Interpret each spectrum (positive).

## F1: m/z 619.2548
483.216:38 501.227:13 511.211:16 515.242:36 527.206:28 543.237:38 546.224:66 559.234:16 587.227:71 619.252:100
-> Likely formula C36H34N4O6 ([M+H]+, ion C36H35N4O6+). Class: Tetrapyrroles and derivatives. Estimated probability 0.97. Elutes at 10.8 min.

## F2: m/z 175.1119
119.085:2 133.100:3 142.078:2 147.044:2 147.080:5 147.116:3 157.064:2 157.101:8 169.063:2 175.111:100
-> Composition C12H15O+; not identified further. Estimated probability 1.00. Elutes at 15.2 min.

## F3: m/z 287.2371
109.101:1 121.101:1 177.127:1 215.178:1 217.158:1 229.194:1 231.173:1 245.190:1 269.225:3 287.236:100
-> Composition C20H31O+; not identified further. Estimated probability 1.00. Elutes at 10.8 min.

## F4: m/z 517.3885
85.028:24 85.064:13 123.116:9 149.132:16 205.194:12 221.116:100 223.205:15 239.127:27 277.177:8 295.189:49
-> Tentative composition C32H53O5+. Estimated probability 0.84. Elutes at 10.9 min.

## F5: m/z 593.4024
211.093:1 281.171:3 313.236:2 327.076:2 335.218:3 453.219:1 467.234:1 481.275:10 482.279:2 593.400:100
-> Likely formula C32H58O8 ([M+Na]+, ion C32H58NaO8+). Class: Fatty Acyls. Estimated probability 0.96. Elutes at 11.3 min.

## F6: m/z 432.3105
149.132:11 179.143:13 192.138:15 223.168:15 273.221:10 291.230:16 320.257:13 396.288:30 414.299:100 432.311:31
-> Composition C26H42NO4+; not identified further. Estimated probability 0.99. Elutes at 10.8 min.

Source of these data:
Source given for the study: environmental samples
MS platform: LTQ Orbitrap Elite
Setting: pier ocean water
Method: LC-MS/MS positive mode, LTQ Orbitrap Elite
Material: seawater or river water
Latitude and longitude as deposited: 32.87 N, 117.26 W
Extract: PPL solid-phase extraction
Title: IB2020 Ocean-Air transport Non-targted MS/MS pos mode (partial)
